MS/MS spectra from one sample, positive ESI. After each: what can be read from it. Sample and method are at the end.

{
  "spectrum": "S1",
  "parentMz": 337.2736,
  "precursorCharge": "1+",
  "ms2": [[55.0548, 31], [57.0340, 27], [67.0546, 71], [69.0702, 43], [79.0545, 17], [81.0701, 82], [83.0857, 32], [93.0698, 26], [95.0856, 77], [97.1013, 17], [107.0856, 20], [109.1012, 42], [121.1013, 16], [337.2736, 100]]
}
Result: Ion formula C21H37O3+; adduct and structure open. Estimated probability 1.00. tR 7.0 min.
Fragment ions: 337.2736 precursor | 121.1013 C9H13+ | 109.1012 C8H13+ | 107.0856 C8H11+ | 97.1013 C7H13+ | 95.0856 C7H11+ | 93.0698 C7H9+ | 83.0857 C6H11+ | 81.0701 C6H9+ | 79.0545 C6H7+ | 69.0702 C5H9+ | 67.0546 C5H7+ | 57.0340 C3H5O+ | 55.0548 C4H7+

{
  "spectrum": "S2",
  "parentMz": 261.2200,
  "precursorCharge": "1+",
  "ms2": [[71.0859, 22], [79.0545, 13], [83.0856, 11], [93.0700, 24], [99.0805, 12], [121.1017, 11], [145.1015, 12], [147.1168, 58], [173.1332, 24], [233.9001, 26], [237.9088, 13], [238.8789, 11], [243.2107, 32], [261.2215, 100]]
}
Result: Ion formula C18H29O+; adduct and structure open. Estimated probability 1.00. tR 6.7 min.
Fragment ions: 261.2215 precursor | 243.2107 C18H27+ | 173.1332 C13H17+ | 147.1168 C11H15+ | 145.1015 C11H13+ | 121.1017 C9H13+ | 99.0805 C6H11O+ | 93.0700 C7H9+ | 83.0856 C6H11+ | 79.0545 C6H7+ | 71.0859 C5H11+

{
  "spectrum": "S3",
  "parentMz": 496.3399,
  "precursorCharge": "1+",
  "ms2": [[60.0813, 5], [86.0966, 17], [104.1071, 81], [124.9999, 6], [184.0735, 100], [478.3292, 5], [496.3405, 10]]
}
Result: lysophosphatidylcholine; LPC 16:0; C24H50NO7P; [M+H]+. tR 6.5 min.
Fragment ions: 496.3405 precursor | 478.3292 C24H49NO6P+ | 184.0735 C5H15NO4P+ | 124.9999 C2H6O4P+ | 104.1071 C5H14NO+ | 86.0966 C5H12N+ | 60.0813 C3H10N+

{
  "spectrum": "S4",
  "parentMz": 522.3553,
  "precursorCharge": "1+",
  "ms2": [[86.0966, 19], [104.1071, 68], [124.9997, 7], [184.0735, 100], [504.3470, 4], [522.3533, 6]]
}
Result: lysophosphatidylcholine; LPC 18:1; C26H52NO7P; [M+H]+. tR 6.8 min.
Fragment ions: 522.3533 precursor | 504.3470 C26H51NO6P+ | 184.0735 C5H15NO4P+ | 124.9997 C2H6O4P+ | 104.1071 C5H14NO+ | 86.0966 C5H12N+

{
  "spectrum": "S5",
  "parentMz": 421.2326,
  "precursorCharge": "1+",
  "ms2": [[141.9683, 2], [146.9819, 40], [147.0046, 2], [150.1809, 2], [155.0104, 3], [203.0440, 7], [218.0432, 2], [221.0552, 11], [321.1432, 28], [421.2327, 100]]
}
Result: Ion C18H39NaO7P+, likely [M+Na]+ of C18H39O7P; structure open. Estimated probability 0.99. tR 6.5 min.
Ranked candidates for C18H39O7P [M+Na]+: Tri(butoxyethyl)phosphate, CCCCOCCOP(=O)(OCCOCCCC)OCCOCCCC, p=17% | other, p=83%
Fragment ions: 421.2327 precursor | 321.1432 C12H27NaO6P+ | 221.0552 C6H15NaO5P+ | 203.0440 C6H13NaO4P+ | 146.9819 C2H5NaO4P+

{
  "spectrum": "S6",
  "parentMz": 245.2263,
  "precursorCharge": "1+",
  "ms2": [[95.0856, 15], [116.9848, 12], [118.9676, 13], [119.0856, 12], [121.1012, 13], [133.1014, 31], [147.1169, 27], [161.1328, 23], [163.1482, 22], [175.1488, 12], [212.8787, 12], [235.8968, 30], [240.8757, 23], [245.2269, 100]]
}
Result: Ion formula C18H29+; adduct and structure open. Estimated probability 1.00. tR 7.0 min.
Ranked candidates for C18H30O [M+H-H2O]+: octadeca-7,9,12,15-tetraen-6-ol, CCC=CCC=CCC=CC=CC(O)CCCCC, p=12% | octadeca-4,6,9,12-tetraen-3-ol, CCCCCC=CCC=CCC=CC=CC(O)CC, p=3% | other, p=85%
Fragment ions: 245.2269 precursor | 175.1488 C13H19+ | 163.1482 C12H19+ | 161.1328 C12H17+ | 147.1169 C11H15+ | 133.1014 C10H13+ | 121.1012 C9H13+ | 119.0856 C9H11+ | 95.0856 C7H11+

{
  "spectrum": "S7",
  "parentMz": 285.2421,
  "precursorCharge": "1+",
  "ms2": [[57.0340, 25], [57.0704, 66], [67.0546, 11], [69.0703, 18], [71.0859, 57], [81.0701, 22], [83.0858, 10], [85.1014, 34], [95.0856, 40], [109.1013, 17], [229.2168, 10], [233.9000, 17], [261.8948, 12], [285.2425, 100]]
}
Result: [M+H-H2O]+ of MG 14:0, C17H34O4; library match, given at the level the spectrum supports. tR 6.8 min.
Fragment ions: 285.2425 precursor | 229.2168 C14H29O2+ | 109.1013 C8H13+ | 95.0856 C7H11+ | 85.1014 C6H13+ | 83.0858 C6H11+ | 81.0701 C6H9+ | 71.0859 C5H11+ | 69.0703 C5H9+ | 67.0546 C5H7+ | 57.0704 C4H9+ | 57.0340 C3H5O+

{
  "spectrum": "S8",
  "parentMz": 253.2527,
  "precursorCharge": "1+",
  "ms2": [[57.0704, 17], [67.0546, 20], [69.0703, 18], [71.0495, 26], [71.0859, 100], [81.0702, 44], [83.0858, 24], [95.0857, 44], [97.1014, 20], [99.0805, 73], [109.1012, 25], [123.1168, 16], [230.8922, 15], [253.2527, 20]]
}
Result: Ion formula C17H33O+; adduct and structure open. Estimated probability 1.00. tR 7.0 min.
Fragment ions: 253.2527 precursor | 123.1168 C9H15+ | 109.1012 C8H13+ | 99.0805 C6H11O+ | 97.1014 C7H13+ | 95.0857 C7H11+ | 83.0858 C6H11+ | 81.0702 C6H9+ | 71.0859 C5H11+ | 71.0495 C4H7O+ | 69.0703 C5H9+ | 67.0546 C5H7+ | 57.0704 C4H9+

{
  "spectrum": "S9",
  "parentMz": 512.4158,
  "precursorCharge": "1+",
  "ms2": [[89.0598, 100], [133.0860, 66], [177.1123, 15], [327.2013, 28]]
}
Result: Ion C26H58NO8+, likely [M+NH4]+ of C26H54O8; structure open. Estimated probability 0.96. tR 6.9 min.
Ranked candidates for C26H54O8 [M+NH4]+: Dodecylheptaglycol, CCCCCCCCCCCCOCCOCCOCCOCCOCCOCCOCCO, p=30% | CCCCCCCCCCC(C)OCCOCCOCCOCCOCCOCCOCCO (in silico), p=5% | other, p=65%
Fragment ions: 327.2013 C14H31O8+ | 177.1123 C8H17O4+ | 133.0860 C6H13O3+ | 89.0598 C4H9O2+

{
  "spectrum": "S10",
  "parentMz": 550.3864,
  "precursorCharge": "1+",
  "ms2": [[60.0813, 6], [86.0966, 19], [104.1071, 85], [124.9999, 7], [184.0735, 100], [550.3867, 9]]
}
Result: Level 3: LPC 20:1 | C28H56NO7P | [M+H]+. tR 7.0 min.
Fragment ions: 550.3867 precursor | 184.0735 C5H15NO4P+ | 124.9999 C2H6O4P+ | 104.1071 C5H14NO+ | 86.0966 C5H12N+ | 60.0813 C3H10N+

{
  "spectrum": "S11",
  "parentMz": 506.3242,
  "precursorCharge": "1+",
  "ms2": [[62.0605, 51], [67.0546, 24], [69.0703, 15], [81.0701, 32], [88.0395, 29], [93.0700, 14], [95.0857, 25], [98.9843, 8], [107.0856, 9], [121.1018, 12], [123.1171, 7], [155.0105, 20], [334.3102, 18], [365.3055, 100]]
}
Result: [M+H]+ of LPE 20:2, C25H48NO7P (rule-based lipid annotation). tR 6.5 min.
Fragment ions: 365.3055 C23H41O3+ | 334.3102 C22H40NO+ | 155.0105 C3H8O5P+ | 123.1171 C9H15+ | 121.1018 C9H13+ | 107.0856 C8H11+ | 98.9843 H4O4P+ | 95.0857 C7H11+ | 93.0700 C7H9+ | 88.0395 C3H6NO2+ | 81.0701 C6H9+ | 69.0703 C5H9+ | 67.0546 C5H7+ | 62.0605 C2H8NO+

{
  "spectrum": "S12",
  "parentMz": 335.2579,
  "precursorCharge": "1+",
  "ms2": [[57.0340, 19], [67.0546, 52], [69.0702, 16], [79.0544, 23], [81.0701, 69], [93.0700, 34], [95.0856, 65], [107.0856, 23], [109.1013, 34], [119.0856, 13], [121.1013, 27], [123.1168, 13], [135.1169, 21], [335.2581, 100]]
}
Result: Ion formula C21H35O3+; adduct and structure open. Estimated probability 1.00. tR 6.9 min.
Fragment ions: 335.2581 precursor | 135.1169 C10H15+ | 123.1168 C9H15+ | 121.1013 C9H13+ | 119.0856 C9H11+ | 109.1013 C8H13+ | 107.0856 C8H11+ | 95.0856 C7H11+ | 93.0700 C7H9+ | 81.0701 C6H9+ | 79.0544 C6H7+ | 69.0702 C5H9+ | 67.0546 C5H7+ | 57.0340 C3H5O+

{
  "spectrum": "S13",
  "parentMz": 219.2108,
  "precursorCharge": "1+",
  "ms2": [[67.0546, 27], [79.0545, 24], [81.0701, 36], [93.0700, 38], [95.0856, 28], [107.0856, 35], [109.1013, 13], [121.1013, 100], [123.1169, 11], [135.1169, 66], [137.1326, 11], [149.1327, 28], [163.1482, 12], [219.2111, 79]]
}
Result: Ion formula C16H27+; adduct and structure open. May be an in-source fragment. Estimated probability 0.99. tR 7.1 min.
Fragment ions: 219.2111 precursor | 163.1482 C12H19+ | 149.1327 C11H17+ | 137.1326 C10H17+ | 135.1169 C10H15+ | 123.1169 C9H15+ | 121.1013 C9H13+ | 109.1013 C8H13+ | 107.0856 C8H11+ | 95.0856 C7H11+ | 93.0700 C7H9+ | 81.0701 C6H9+ | 79.0545 C6H7+ | 67.0546 C5H7+

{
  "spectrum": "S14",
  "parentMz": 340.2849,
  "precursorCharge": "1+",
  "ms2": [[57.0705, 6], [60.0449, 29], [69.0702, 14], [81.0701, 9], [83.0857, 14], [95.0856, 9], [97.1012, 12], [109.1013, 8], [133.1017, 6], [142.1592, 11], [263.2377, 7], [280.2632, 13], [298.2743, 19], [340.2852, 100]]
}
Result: Ion C20H38NO3+, likely [M+H]+ of C20H37NO3; structure open. Estimated probability 0.80. tR 7.2 min.
Fragment ions: 340.2852 precursor | 298.2743 C18H36NO2+ | 280.2632 C18H34NO+ | 263.2377 C18H31O+ | 142.1592 C9H20N+ | 133.1017 C10H13+ | 109.1013 C8H13+ | 97.1012 C7H13+ | 95.0856 C7H11+ | 83.0857 C6H11+ | 81.0701 C6H9+ | 69.0702 C5H9+ | 60.0449 C2H6NO+ | 57.0705 C4H9+

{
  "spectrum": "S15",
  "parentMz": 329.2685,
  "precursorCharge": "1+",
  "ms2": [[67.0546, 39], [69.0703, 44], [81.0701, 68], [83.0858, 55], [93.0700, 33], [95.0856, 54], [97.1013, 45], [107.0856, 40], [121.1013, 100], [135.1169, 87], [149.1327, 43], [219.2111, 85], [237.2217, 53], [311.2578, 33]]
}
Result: Ion C19H37O4+, likely [M+H]+ of C19H36O4; structure open. Estimated probability 0.97. tR 7.1 min.
Fragment ions: 311.2578 C19H35O3+ | 237.2217 C16H29O+ | 219.2111 C16H27+ | 149.1327 C11H17+ | 135.1169 C10H15+ | 121.1013 C9H13+ | 107.0856 C8H11+ | 97.1013 C7H13+ | 95.0856 C7H11+ | 93.0700 C7H9+ | 83.0858 C6H11+ | 81.0701 C6H9+ | 69.0703 C5H9+ | 67.0546 C5H7+

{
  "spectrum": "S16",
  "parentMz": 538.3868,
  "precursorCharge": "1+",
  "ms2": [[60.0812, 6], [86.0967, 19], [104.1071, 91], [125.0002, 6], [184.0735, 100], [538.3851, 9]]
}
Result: [M+H]+ of LPC 19:0, C27H56NO7P (rule-based lipid annotation). tR 7.2 min.
Fragment ions: 538.3851 precursor | 184.0735 C5H15NO4P+ | 125.0002 C2H6O4P+ | 104.1071 C5H14NO+ | 86.0967 C5H12N+ | 60.0812 C3H10N+

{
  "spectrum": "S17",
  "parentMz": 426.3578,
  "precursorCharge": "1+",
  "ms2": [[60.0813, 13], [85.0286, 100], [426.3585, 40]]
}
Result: Ion formula C25H48NO4+; adduct and structure open. Estimated probability 1.00. tR 6.6 min.
Fragment ions: 426.3585 precursor | 85.0286 C4H5O2+ | 60.0813 C3H10N+

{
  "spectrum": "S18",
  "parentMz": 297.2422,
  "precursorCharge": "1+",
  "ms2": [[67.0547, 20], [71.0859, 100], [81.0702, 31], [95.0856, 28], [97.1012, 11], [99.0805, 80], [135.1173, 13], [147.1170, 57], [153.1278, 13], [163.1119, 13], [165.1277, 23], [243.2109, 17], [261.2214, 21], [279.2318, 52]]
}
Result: Ion formula C18H33O3+; adduct and structure open. Estimated probability 1.00. tR 6.7 min.
Fragment ions: 279.2318 C18H31O2+ | 261.2214 C18H29O+ | 243.2109 C18H27+ | 165.1277 C11H17O+ | 163.1119 C11H15O+ | 153.1278 C10H17O+ | 147.1170 C11H15+ | 135.1173 C10H15+ | 99.0805 C6H11O+ | 97.1012 C7H13+ | 95.0856 C7H11+ | 81.0702 C6H9+ | 71.0859 C5H11+ | 67.0547 C5H7+

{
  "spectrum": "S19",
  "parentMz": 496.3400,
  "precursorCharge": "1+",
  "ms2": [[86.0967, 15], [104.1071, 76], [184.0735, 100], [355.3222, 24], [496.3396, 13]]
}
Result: Ion formula C24H51NO7P+; adduct and structure open. Estimated probability 1.00. tR 7.1 min.
Fragment ions: 496.3396 precursor | 355.3222 C22H43O3+ | 184.0735 C5H15NO4P+ | 104.1071 C5H14NO+ | 86.0967 C5H12N+

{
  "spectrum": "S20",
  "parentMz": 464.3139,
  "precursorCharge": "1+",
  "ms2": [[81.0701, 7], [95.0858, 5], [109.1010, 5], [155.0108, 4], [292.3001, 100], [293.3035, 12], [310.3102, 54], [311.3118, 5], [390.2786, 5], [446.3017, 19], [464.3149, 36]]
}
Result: Ion C23H47NO6P+, likely [M+H]+ of C23H46NO6P; structure open. Likely class: Glycerophospholipids. Estimated probability 0.97. tR 6.5 min.
Ranked candidates for C23H46NO6P [M+H]+: CCCCCC=CCC=CCCCCCCCCNCCOP(=O)(O)OCC(O)CO (in silico), p=13% | other, p=87%
Fragment ions: 464.3149 precursor | 446.3017 C23H45NO5P+ | 390.2786 C20H41NO4P+ | 310.3102 C20H40NO+ | 292.3001 C20H38N+ | 155.0108 C3H8O5P+ | 109.1010 C8H13+ | 95.0858 C7H11+ | 81.0701 C6H9+

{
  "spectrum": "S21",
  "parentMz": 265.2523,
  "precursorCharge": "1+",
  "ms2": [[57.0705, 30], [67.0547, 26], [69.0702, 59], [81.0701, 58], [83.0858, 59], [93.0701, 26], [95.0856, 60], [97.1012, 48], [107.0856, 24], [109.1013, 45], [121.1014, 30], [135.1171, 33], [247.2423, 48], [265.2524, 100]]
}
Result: [M+H-H2O]+ of FA 18:1, C18H34O2; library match, given at the level the spectrum supports. tR 6.8 min.
Fragment ions: 265.2524 precursor | 247.2423 C18H31+ | 135.1171 C10H15+ | 121.1014 C9H13+ | 109.1013 C8H13+ | 107.0856 C8H11+ | 97.1012 C7H13+ | 95.0856 C7H11+ | 93.0701 C7H9+ | 83.0858 C6H11+ | 81.0701 C6H9+ | 69.0702 C5H9+ | 67.0547 C5H7+ | 57.0705 C4H9+

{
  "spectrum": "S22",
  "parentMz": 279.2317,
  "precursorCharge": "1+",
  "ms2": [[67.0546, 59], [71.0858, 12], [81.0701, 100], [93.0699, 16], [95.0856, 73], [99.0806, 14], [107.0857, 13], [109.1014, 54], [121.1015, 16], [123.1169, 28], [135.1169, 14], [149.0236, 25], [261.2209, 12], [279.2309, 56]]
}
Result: Ion formula C18H31O2+; adduct and structure open. Estimated probability 1.00. tR 7.0 min.
Fragment ions: 279.2309 precursor | 261.2209 C18H29O+ | 135.1169 C10H15+ | 123.1169 C9H15+ | 121.1015 C9H13+ | 109.1014 C8H13+ | 107.0857 C8H11+ | 99.0806 C6H11O+ | 95.0856 C7H11+ | 93.0699 C7H9+ | 81.0701 C6H9+ | 71.0858 C5H11+ | 67.0546 C5H7+

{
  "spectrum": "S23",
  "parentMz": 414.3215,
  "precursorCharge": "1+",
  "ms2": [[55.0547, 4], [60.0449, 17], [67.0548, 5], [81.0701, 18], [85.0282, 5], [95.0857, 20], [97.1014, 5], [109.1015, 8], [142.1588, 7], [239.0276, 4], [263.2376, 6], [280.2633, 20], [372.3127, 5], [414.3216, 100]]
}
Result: Ion formula probably C23H44NO5+. Estimated probability 0.59. tR 6.6 min.
Fragment ions: 414.3216 precursor | 372.3127 C21H42NO4+ | 280.2633 C18H34NO+ | 263.2376 C18H31O+ | 142.1588 C9H20N+ | 109.1015 C8H13+ | 97.1014 C7H13+ | 95.0857 C7H11+ | 85.0282 C4H5O2+ | 81.0701 C6H9+ | 67.0548 C5H7+ | 60.0449 C2H6NO+ | 55.0547 C4H7+

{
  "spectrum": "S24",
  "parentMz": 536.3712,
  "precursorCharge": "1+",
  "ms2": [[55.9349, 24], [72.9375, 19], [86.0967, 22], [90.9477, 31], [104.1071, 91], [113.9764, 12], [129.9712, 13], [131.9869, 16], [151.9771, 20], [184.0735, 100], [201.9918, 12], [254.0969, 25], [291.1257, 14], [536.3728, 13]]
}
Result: Fragments are those of a lysophosphatidylcholine. Mass fits LPC 19:1, C27H54NO7P, as [M+H]+. Double-bond position and branching are not determined. tR 6.7 min.
Fragment ions: 536.3728 precursor | 184.0735 C5H15NO4P+ | 104.1071 C5H14NO+ | 86.0967 C5H12N+

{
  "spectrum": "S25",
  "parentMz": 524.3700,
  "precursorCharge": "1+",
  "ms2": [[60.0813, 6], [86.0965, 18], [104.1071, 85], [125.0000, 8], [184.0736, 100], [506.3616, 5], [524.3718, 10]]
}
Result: Lipid: LPC 18:0 (C26H54NO7P, [M+H]+). tR 7.3 min.
Fragment ions: 524.3718 precursor | 506.3616 C26H53NO6P+ | 184.0736 C5H15NO4P+ | 125.0000 C2H6O4P+ | 104.1071 C5H14NO+ | 86.0965 C5H12N+ | 60.0813 C3H10N+

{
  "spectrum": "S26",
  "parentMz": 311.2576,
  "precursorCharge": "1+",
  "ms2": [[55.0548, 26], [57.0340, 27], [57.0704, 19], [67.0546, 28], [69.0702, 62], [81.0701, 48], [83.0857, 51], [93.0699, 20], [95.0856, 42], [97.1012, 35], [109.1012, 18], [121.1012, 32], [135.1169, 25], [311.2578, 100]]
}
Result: Ion formula C19H35O3+; adduct and structure open. Estimated probability 1.00. tR 7.0 min.
Fragment ions: 311.2578 precursor | 135.1169 C10H15+ | 121.1012 C9H13+ | 109.1012 C8H13+ | 97.1012 C7H13+ | 95.0856 C7H11+ | 93.0699 C7H9+ | 83.0857 C6H11+ | 81.0701 C6H9+ | 69.0702 C5H9+ | 67.0546 C5H7+ | 57.0704 C4H9+ | 57.0340 C3H5O+ | 55.0548 C4H7+

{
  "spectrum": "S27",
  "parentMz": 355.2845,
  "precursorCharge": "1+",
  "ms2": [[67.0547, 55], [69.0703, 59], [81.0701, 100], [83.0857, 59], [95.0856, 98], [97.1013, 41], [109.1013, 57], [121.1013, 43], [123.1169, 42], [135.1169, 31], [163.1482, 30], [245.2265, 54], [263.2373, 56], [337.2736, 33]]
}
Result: Ion C21H39O4+, likely [M+H]+ of C21H38O4; structure open. Estimated probability 0.95. tR 7.2 min.
Fragment ions: 337.2736 C21H37O3+ | 263.2373 C18H31O+ | 245.2265 C18H29+ | 163.1482 C12H19+ | 135.1169 C10H15+ | 123.1169 C9H15+ | 121.1013 C9H13+ | 109.1013 C8H13+ | 97.1013 C7H13+ | 95.0856 C7H11+ | 83.0857 C6H11+ | 81.0701 C6H9+ | 69.0703 C5H9+ | 67.0547 C5H7+

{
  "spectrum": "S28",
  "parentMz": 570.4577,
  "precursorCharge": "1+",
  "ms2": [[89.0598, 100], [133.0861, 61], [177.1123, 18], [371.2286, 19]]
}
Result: Ion C29H64NO9+, likely [M+NH4]+ of C29H60O9; structure open. Estimated probability 0.96. tR 7.3 min.
Ranked candidates for C29H60O9 [M+NH4]+: CCCCCCCCCCCC(C)OCCOCCOCCOCCOCCOCCOCCOCCO, p=26% | CCCCCCCCCCCCCOCCOCCOCCOCCOCCOCCOCCOCCO, p=14% | CCCCCCCCCCC(CC)OCCOCCOCCOCCOCCOCCOCCOCCO (in silico), p=4% | CCCCCCC(CCCCCC)OCCOCCOCCOCCOCCOCCOCCOCCO (in silico), p=3% | other, p=53%
Fragment ions: 371.2286 C16H35O9+ | 177.1123 C8H17O4+ | 133.0861 C6H13O3+ | 89.0598 C4H9O2+

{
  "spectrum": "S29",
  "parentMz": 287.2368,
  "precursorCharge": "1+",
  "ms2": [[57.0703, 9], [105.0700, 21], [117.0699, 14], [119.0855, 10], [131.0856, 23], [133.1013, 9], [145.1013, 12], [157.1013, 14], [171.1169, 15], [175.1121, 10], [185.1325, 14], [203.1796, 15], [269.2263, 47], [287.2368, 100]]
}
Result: Ion formula C20H31O+; adduct and structure open. Estimated probability 1.00. tR 7.3 min.
Fragment ions: 287.2368 precursor | 269.2263 C20H29+ | 203.1796 C15H23+ | 185.1325 C14H17+ | 175.1121 C12H15O+ | 171.1169 C13H15+ | 157.1013 C12H13+ | 145.1013 C11H13+ | 133.1013 C10H13+ | 131.0856 C10H11+ | 119.0855 C9H11+ | 117.0699 C9H9+ | 105.0700 C8H9+ | 57.0703 C4H9+

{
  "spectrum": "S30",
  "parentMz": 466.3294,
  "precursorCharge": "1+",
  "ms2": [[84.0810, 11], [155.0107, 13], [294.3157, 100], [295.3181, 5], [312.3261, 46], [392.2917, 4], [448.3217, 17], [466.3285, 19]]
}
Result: Ion C23H49NO6P+, likely [M+H]+ of C23H48NO6P; structure open. Likely class: Glycerophospholipids. Estimated probability 0.96. tR 7.0 min.
Fragment ions: 466.3285 precursor | 392.2917 C20H43NO4P+ | 312.3261 C20H42NO+ | 294.3157 C20H40N+ | 155.0107 C3H8O5P+ | 84.0810 C5H10N+

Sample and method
Species: Mus musculus
Acquired on: Q Exactive
Study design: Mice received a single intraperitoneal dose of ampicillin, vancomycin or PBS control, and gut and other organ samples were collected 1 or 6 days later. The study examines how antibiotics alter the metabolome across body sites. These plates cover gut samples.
Material: ileum
Method: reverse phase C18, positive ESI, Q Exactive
Extract: methanol-water (1:1)
Title: ABX 3D Mouse Plates 1-16
Accession: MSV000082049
